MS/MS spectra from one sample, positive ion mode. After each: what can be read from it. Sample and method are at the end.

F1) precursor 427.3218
55.055 , 7.0 = C4H7+
57.070 , 25.8 = C4H9+
69.070 , 100.0 = C5H9+
71.086 , 10.1
81.070 , 24.3 = C6H9+
83.086 , 36.7 = C6H11+
91.867 , 12.2
93.070 , 10.5 = C7H9+
95.086 , 23.8 = C7H11+
107.086 , 30.3 = C8H11+
109.101 , 14.2 = C8H13+
119.086 , 10.1 = C9H11+
121.101 , 6.5
125.132 , 9.0
133.101 , 9.9
135.117 , 8.4
143.086 , 6.8 = C11H11+
145.101 , 14.8
147.117 , 8.8
159.117 , 14.3 = C12H15+
161.097 , 8.3
161.132 , 8.1 = C12H17+
177.090 , 7.0
177.163 , 6.3 = C13H21+
189.091 , 12.8 = C12H13O2+
191.108 , 7.4
207.103 , 6.7
213.163 , 6.4
265.159 , 7.5
267.173 , 11.8
285.181 , 6.2
301.141 , 8.8
391.297 , 16.6
392.303 , 7.9
409.260 , 6.4
409.309 , 25.5 = C28H41O2+
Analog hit: Ergosterol peroxide | CC(C)C(C)C=CC(C)C1CCC2C1(C)CCC1C23C=CC2(CC(O)CCC12C)OO3 | [M+H]+ | delta -2.0157 | -H2. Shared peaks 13, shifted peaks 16. So [M+H]+ of C28H42O3. The link is tentative. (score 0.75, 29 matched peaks). RT = 478 s

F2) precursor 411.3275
55.055 , 4.6 = C4H7+
57.070 , 11.0 = C4H9+
69.070 , 41.1 = C5H9+
71.086 , 4.5 = C5H11+
81.070 , 12.8 = C6H9+
83.085 , 20.8 = C6H11+
91.866 , 5.1
93.070 , 5.8 = C7H9+
95.086 , 11.1 = C7H11+
97.102 , 3.9 = C7H13+
107.086 , 4.5 = C8H11+
109.102 , 9.1 = C8H13+
119.086 , 4.6 = C9H11+
121.101 , 4.1
123.117 , 6.1
131.085 , 5.3
133.101 , 5.4
145.102 , 6.1
147.117 , 5.5
149.133 , 3.7 = C11H17+
157.102 , 7.9 = C12H13+
159.118 , 7.7 = C12H15+
161.133 , 5.7
171.117 , 11.4 = C13H15+
185.133 , 3.9 = C14H17+
195.118 , 5.3
197.133 , 4.4
225.163 , 3.7 = C17H21+
227.179 , 4.5 = C17H23+
251.181 , 4.4
267.175 , 4.1 = C19H23O+
269.191 , 4.5
365.325 , 4.0
375.306 , 9.6
393.317 , 16.7
411.326 , 100.0 = precursor
The ion is C28H43O2+. Class: Steroids and steroid derivatives. RT = 482 s

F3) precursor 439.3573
55.055 , 5.7 = C4H7+
57.070 , 16.9 = C4H9+
67.055 , 5.0 = C5H7+
69.070 , 100.0 = C5H9+
81.070 , 7.1 = C6H9+
83.086 , 33.3 = C6H11+
93.070 , 3.5
95.085 , 8.6 = C7H11+
97.101 , 4.2 = C7H13+
109.101 , 8.2 = C8H13+
119.085 , 3.9
121.101 , 3.8
125.132 , 10.7 = C9H17+
147.117 , 3.2
155.085 , 5.4 = C12H11+
157.101 , 14.3 = C12H13+
175.112 , 6.8 = C12H15O+
183.117 , 5.2 = C14H15+
195.117 , 3.5
197.132 , 5.6 = C15H17+
209.132 , 4.4 = C16H17+
211.148 , 3.6
213.126 , 4.2
225.164 , 3.7
227.142 , 6.4 = C16H19O+
249.165 , 4.6
251.179 , 22.3 = C19H23+
253.194 , 4.5
267.173 , 3.8
269.190 , 7.3 = C19H25O+
309.222 , 4.3
375.305 , 15.6 = C28H39+
377.320 , 8.9 = C28H41+
393.315 , 18.3 = C28H41O+
395.333 , 5.0
439.356 , 18.5 = precursor
Best ion formula, uncertain: C30H47O2+. Class: Steroids and steroid derivatives. RT = 483 s

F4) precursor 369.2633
55.055 , 35.1 = C4H7+
57.070 , 51.6 = C4H9+
67.055 , 43.4 = C5H7+
69.070 , 83.3 = C5H9+
71.086 , 39.6 = C5H11+
79.054 , 18.8 = C6H7+
81.070 , 87.5 = C6H9+
83.086 , 77.8 = C6H11+
85.101 , 20.1 = C6H13+
91.054 , 26.1 = C7H7+
93.070 , 35.5 = C7H9+
95.085 , 82.1 = C7H11+
97.101 , 74.3 = C7H13+
105.070 , 33.8 = C8H9+
107.086 , 31.6 = C8H11+
109.064 , 19.2 = C7H9O+
109.101 , 54.4 = C8H13+
111.117 , 32.3 = C8H15+
119.085 , 88.2 = C9H11+
121.101 , 39.4
123.117 , 26.0
133.101 , 100.0
135.117 , 23.6
137.059 , 16.9 = C8H9O2+
147.117 , 62.1
151.075 , 29.4 = C9H11O2+
161.133 , 36.9 = C12H17+
165.091 , 62.6 = C10H13O2+
179.107 , 32.5 = C11H15O2+
231.211 , 20.8 = C17H27+
245.226 , 86.1 = C18H29+
263.237 , 21.4 = C18H31O+
273.222 , 26.4 = C19H29O+
291.232 , 48.7 = C19H31O2+
301.216 , 19.3 = C20H29O2+
319.228 , 29.9 = C20H31O3+
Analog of Rangiformic acid (CCCCCCCCCCCCCCC(C(=O)OC)C(CC(=O)O)C(=O)O); mass difference -18.0106, -H2O. (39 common, 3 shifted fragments) That gives C21H37O5+. Reads as water lost: an anhydro form, or an in-source dehydration ion of the same compound. RT = 488 s

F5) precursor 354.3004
55.055 , 5.8 = C4H7+
57.070 , 6.0 = C4H9+
60.045 , 34.4 = C2H6NO+
67.055 , 4.5 = C5H7+
69.070 , 12.1 = C5H9+
71.086 , 2.8 = C5H11+
79.054 , 3.8 = C6H7+
81.070 , 13.7 = C6H9+
83.086 , 11.1 = C6H11+
93.070 , 3.4 = C7H9+
95.085 , 10.7 = C7H11+
97.101 , 9.8 = C7H13+
99.080 , 2.7 = C6H11O+
107.086 , 4.1 = C8H11+
109.101 , 6.6 = C8H13+
119.086 , 3.8 = C9H11+
121.101 , 4.5
123.116 , 4.5
133.101 , 5.2
135.117 , 4.0
137.096 , 2.7 = C9H13O+
142.159 , 10.3 = C9H20N+
147.116 , 5.2
151.111 , 2.9 = C10H15O+
154.122 , 7.4 = C9H16NO+
161.132 , 3.8 = C12H17+
163.147 , 3.1
165.127 , 3.2 = C11H17O+
186.149 , 4.5 = C10H20NO2+
245.226 , 8.8 = C18H29+
263.236 , 12.1 = C18H31O+
280.264 , 17.4 = C18H34NO+
312.290 , 62.2 = C19H38NO2+
322.274 , 5.6 = C20H36NO2+
335.138 , 2.5
354.300 , 100.0 = precursor
The ion is C21H40NO3+. Class: Fatty Acyls. RT = 499 s

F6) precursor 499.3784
71.049 , 8.7 = C4H7O+
81.070 , 18.5 = C6H9+
93.070 , 15.0 = C7H9+
95.086 , 38.8 = C7H11+
99.081 , 10.0 = C6H11O+
105.070 , 8.1 = C8H9+
107.085 , 15.6 = C8H11+
109.101 , 17.4 = C8H13+
119.086 , 15.2 = C9H11+
121.101 , 100.0
123.117 , 12.7
127.075 , 8.8 = C7H11O2+
133.101 , 17.8
135.117 , 13.3
137.133 , 7.1 = C10H17+
145.101 , 14.4
147.116 , 20.1
151.111 , 11.0 = C10H15O+
159.117 , 18.6 = C12H15+
161.132 , 21.8 = C12H17+
171.117 , 8.9 = C13H15+
173.132 , 15.3 = C13H17+
175.148 , 13.8 = C13H19+
187.148 , 31.2 = C14H19+
189.164 , 53.1 = C14H21+
191.179 , 22.6 = C14H23+
199.148 , 8.2 = C15H19+
201.164 , 8.1 = C15H21+
203.180 , 7.1 = C15H23+
213.163 , 10.1 = C16H21+
231.174 , 28.5 = C16H23O+
236.149 , 7.6
249.184 , 8.8 = C16H25O2+
283.242 , 65.5 = C21H31+
421.345 , 8.7
499.379 , 14.1 = precursor
The ion is C32H51O4+. Class: Prenol lipids. RT = 500 s

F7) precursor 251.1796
78.011 , 1.5
81.070 , 3.7 = C6H9+
84.871 , 1.3
92.063 , 1.6
95.086 , 3.6 = C7H11+
105.069 , 1.5
129.068 , 1.7
155.085 , 10.6 = C12H11+
157.101 , 13.7 = C12H13+
169.101 , 2.8 = C13H13+
171.117 , 2.1 = C13H15+
181.101 , 4.3 = C14H13+
183.117 , 8.9 = C14H15+
195.117 , 49.8 = C15H15+
196.124 , 3.3
197.131 , 1.5
209.132 , 17.6 = C16H17+
223.148 , 5.4 = C17H19+
236.157 , 4.9
251.179 , 100.0 = precursor
The ion is C19H23+. RT = 501 s

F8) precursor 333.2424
55.018 , 15.2 = C3H3O+
55.055 , 4.5 = C4H7+
67.055 , 6.4 = C5H7+
69.070 , 4.7 = C5H9+
76.096 , 4.7
81.070 , 5.0 = C6H9+
93.070 , 7.3 = C7H9+
95.049 , 100.0 = C6H7O+
95.085 , 6.0 = C7H11+
95.874 , 4.4
97.055 , 5.0
97.101 , 7.3 = C7H13+
107.086 , 12.2 = C8H11+
109.065 , 20.7 = C7H9O+
109.101 , 13.4 = C8H13+
121.101 , 7.0
123.080 , 7.6 = C8H11O+
125.096 , 6.8 = C8H13O+
137.096 , 12.5 = C9H13O+
137.132 , 10.3 = C10H17+
147.117 , 6.3
151.076 , 7.3 = C9H11O2+
151.112 , 38.3 = C10H15O+
153.091 , 8.5 = C9H13O2+
153.127 , 5.4 = C10H17O+
165.127 , 18.7 = C11H17O+
171.116 , 5.3 = C13H15+
179.143 , 9.8 = C12H19O+
207.138 , 34.2 = C13H19O2+
235.133 , 22.8 = C14H19O3+
244.825 , 6.5
259.170 , 13.1 = C17H23O2+
263.198 , 5.9
315.231 , 14.1 = C21H31O2+
333.241 , 27.8 = precursor
The ion is C21H33O3+. RT = 515 s

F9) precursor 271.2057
55.055 , 2.2 = C4H7+
67.054 , 2.4 = C5H7+
79.055 , 1.9 = C6H7+
81.070 , 7.6 = C6H9+
83.086 , 2.3 = C6H11+
93.070 , 9.0 = C7H9+
95.086 , 6.7 = C7H11+
105.070 , 2.8 = C8H9+
107.085 , 11.0 = C8H11+
109.101 , 3.4 = C8H13+
119.086 , 2.1 = C9H11+
121.101 , 2.4
131.086 , 5.9
133.101 , 3.5
135.117 , 2.9
143.086 , 3.5 = C11H11+
145.101 , 10.0
147.117 , 9.7
149.133 , 2.6 = C11H17+
157.101 , 4.4 = C12H13+
159.117 , 12.9 = C12H15+
161.133 , 3.2 = C12H17+
163.111 , 3.0 = C11H15O+
171.116 , 7.0 = C13H15+
173.133 , 4.0 = C13H17+
175.111 , 2.5 = C12H15O+
177.127 , 3.7 = C12H17O+
183.116 , 5.5 = C14H15+
185.132 , 10.3 = C14H17+
187.148 , 9.7 = C14H19+
197.132 , 9.7 = C15H17+
211.148 , 5.0 = C16H19+
225.164 , 1.9 = C17H21+
243.210 , 3.5 = C18H27+
253.195 , 45.2 = C19H25+
271.206 , 100.0 = precursor
The ion is C19H27O+. Class: Steroids and steroid derivatives. RT = 518 s

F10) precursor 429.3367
50.010 , 3.1
55.055 , 4.4 = C4H7+
57.070 , 18.4 = C4H9+
67.055 , 5.8 = C5H7+
69.070 , 100.0 = C5H9+
75.995 , 4.0
81.070 , 32.3 = C6H9+
83.086 , 20.0 = C6H11+
93.070 , 11.4 = C7H9+
95.086 , 15.9 = C7H11+
97.101 , 6.0 = C7H13+
105.070 , 5.9 = C8H9+
107.085 , 8.2 = C8H11+
109.101 , 11.0 = C8H13+
119.086 , 5.1 = C9H11+
121.065 , 5.8 = C8H9O+
121.101 , 8.0
125.132 , 7.1
131.086 , 5.9
133.101 , 7.8
135.081 , 6.0 = C9H11O+
135.117 , 6.7
157.101 , 4.8 = C12H13+
159.117 , 6.7 = C12H15+
161.096 , 7.4 = C11H13O+
163.148 , 7.0 = C12H19+
165.091 , 4.9
171.117 , 5.6 = C13H15+
173.095 , 7.2 = C12H13O+
175.112 , 10.3 = C12H15O+
177.128 , 21.9
187.112 , 5.6 = C13H15O+
191.108 , 8.9 = C12H15O2+
393.314 , 17.7 = C28H41O+
411.326 , 24.5 = C28H43O2+
429.335 , 30.5 = precursor
C28H44O3, [M+H]+: Ergosterol peroxide or an isomer (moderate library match). CC(C)C(C)C=CC(C)C1CCC2C1(C)CCC1C23C=CC2(CC(O)CCC12C)OO3. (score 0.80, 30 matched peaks). RT = 526 s

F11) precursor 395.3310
55.025 , 3.4
55.055 , 4.9 = C4H7+
57.070 , 16.6 = C4H9+
67.055 , 5.0 = C5H7+
69.070 , 100.0 = C5H9+
81.070 , 9.6 = C6H9+
83.086 , 32.0 = C6H11+
95.086 , 9.2 = C7H11+
107.086 , 7.5 = C8H11+
109.101 , 4.7 = C8H13+
125.132 , 15.0 = C9H17+
145.102 , 4.6
183.117 , 4.5 = C14H15+
185.133 , 8.9 = C14H17+
199.148 , 13.5 = C15H19+
211.148 , 9.9 = C16H19+
213.163 , 10.1 = C16H21+
220.934 , 4.7
223.146 , 4.6
237.163 , 5.7 = C18H21+
251.179 , 15.2 = C19H23+
253.193 , 10.6
264.863 , 3.7
269.189 , 11.7
269.219 , 4.7
293.228 , 10.0
311.236 , 20.3 = C22H31O+
343.237 , 4.3
377.321 , 16.9 = C28H41+
395.330 , 49.0 = precursor
The ion is C28H43O+. Class: Steroids and steroid derivatives. RT = 531 s

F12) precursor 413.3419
55.055 , 4.5 = C4H7+
57.070 , 14.9 = C4H9+
67.054 , 5.0 = C5H7+
69.070 , 100.0 = C5H9+
81.070 , 7.5 = C6H9+
83.085 , 31.1 = C6H11+
87.865 , 2.9
91.869 , 8.0
93.126 , 3.6
109.102 , 6.5 = C8H13+
125.133 , 7.5 = C9H17+
135.117 , 3.4
254.111 , 4.2
271.205 , 11.8 = C19H27O+
376.327 , 3.5
395.329 , 7.1 = C28H43O+
413.341 , 74.6 = precursor
The ion is C28H45O2+. RT = 531 s

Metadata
Source given for the study: environmental samples
Instrument: Q Exactive
Sample: method: C18 reversed-phase, positive mode, Q Exactive DDA
Data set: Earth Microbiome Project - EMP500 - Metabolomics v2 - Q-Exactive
